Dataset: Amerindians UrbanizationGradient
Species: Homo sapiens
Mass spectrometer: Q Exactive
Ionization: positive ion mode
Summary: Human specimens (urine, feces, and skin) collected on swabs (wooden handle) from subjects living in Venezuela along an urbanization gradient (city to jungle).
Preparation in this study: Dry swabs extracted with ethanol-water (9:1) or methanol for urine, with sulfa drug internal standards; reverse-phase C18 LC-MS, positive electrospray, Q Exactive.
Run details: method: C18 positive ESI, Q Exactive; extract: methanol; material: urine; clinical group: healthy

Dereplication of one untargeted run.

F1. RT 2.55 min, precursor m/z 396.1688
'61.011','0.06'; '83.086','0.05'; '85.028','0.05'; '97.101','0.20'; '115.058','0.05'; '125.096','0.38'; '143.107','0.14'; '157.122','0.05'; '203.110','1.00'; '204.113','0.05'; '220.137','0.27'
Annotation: Tentative composition C16H30NO8S+.
Peaks:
  220.137 C10H22NO2S+ loss of C6H8O6
  203.110 C10H19O2S+ loss of C6H11NO6
  157.122 C9H17O2+
  143.107 C8H15O2+
  125.096 C8H13O+
  115.058 C6H11S+
  97.101 C7H13+
  85.028 C4H5O2+
  83.086 C6H11+
  61.011 C2H5S+

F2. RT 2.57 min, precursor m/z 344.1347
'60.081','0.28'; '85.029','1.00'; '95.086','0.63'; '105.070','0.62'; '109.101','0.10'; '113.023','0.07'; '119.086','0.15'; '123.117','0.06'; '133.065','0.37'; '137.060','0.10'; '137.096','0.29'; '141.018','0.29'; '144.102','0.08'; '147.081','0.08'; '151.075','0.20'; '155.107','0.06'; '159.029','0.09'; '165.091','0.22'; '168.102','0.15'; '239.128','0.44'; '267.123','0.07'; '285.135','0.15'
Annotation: Composition C15H22NO8+; not identified further.
Peaks:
  285.135 C14H21O6+ loss of CHNO2
  267.123 C14H19O5+ loss of CH3NO3
  239.128 C13H19O4+ loss of C2H3NO4
  168.102 C9H14NO2+ loss of C6H8O6
  165.091 C10H13O2+ loss of C5H9NO6
  159.029 C6H7O5+ loss of C9H15NO3
  155.107 C9H15O2+ loss of C6H7NO6
  151.075 C9H11O2+ loss of C6H11NO6
  147.081 C10H11O+ loss of C5H11NO7
  141.018 C6H5O4+
  137.096 C9H13O+
  137.060 C8H9O2+
  133.065 C9H9O+
  123.117 C9H15+
  119.086 C9H11+
  113.023 C5H5O3+
  109.101 C8H13+
  105.070 C8H9+
  95.086 C7H11+
  85.029 C4H5O2+

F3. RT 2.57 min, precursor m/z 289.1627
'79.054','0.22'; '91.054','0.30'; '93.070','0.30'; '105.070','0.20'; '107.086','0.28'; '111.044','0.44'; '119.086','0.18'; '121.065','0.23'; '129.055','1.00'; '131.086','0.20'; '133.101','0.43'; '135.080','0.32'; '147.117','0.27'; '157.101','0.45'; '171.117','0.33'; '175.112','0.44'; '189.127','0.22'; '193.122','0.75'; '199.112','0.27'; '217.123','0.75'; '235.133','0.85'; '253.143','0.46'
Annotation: Ion C14H25O6+, likely [M+H]+ of C14H24O6; structure open.
Peaks:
  253.143 C14H21O4+ loss of 2 H2O
  235.133 C14H19O3+ loss of 3 H2O
  217.123 C14H17O2+ loss of H8O4
  199.112 C14H15O+ loss of H10O5
  193.122 C12H17O2+ loss of C2H8O4
  189.127 C13H17O+ loss of CH8O5
  175.112 C12H15O+ loss of C2H10O5
  171.117 C13H15+ loss of CH10O6
  157.101 C12H13+ loss of C2H12O6
  147.117 C11H15+ loss of C3H10O6
  135.080 C9H11O+ loss of C5H14O5
  133.101 C10H13+ loss of C4H12O6
  131.086 C10H11+ loss of C4H14O6
  129.055 C6H9O3+ loss of C8H16O3
  121.065 C8H9O+ loss of C6H16O5
  119.086 C9H11+ loss of C5H14O6
  111.044 C6H7O2+ loss of C8H18O4
  107.086 C8H11+ loss of C6H14O6
  105.070 C8H9+ loss of C6H16O6
  93.070 C7H9+ loss of C7H16O6
  91.054 C7H7+ loss of C7H18O6
  79.054 C6H7+

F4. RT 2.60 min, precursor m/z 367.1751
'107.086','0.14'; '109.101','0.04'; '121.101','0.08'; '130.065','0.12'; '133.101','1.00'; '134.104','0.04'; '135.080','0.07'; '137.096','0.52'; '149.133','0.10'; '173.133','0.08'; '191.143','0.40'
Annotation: Composition C19H27O7+; not identified further. This ion alone may not settle the call.
Peaks:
  191.143 C13H19O+ loss of C6H8O6
  173.133 C13H17+ loss of C6H10O7
  149.133 C11H17+
  137.096 C9H13O+
  135.080 C9H11O+
  133.101 C10H13+
  121.101 C9H13+
  109.101 C8H13+
  107.086 C8H11+

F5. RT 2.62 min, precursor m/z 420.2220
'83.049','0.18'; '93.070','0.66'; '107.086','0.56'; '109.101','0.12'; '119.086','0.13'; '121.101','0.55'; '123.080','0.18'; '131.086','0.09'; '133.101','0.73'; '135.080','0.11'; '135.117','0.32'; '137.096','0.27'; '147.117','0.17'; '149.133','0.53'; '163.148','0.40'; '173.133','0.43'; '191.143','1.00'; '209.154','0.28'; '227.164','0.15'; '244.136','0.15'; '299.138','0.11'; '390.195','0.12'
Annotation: Ion C19H34NO9+, likely [M+NH4]+ of C19H30O9; structure open.
Peaks:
  227.164 C13H23O3+ loss of C6H11NO6
  209.154 C13H21O2+
  191.143 C13H19O+
  173.133 C13H17+
  163.148 C12H19+
  149.133 C11H17+
  147.117 C11H15+
  137.096 C9H13O+
  135.117 C10H15+
  135.080 C9H11O+
  133.101 C10H13+
  131.086 C10H11+
  123.080 C8H11O+
  121.101 C9H13+
  119.086 C9H11+
  109.101 C8H13+
  107.086 C8H11+
  93.070 C7H9+
  83.049 C5H7O+
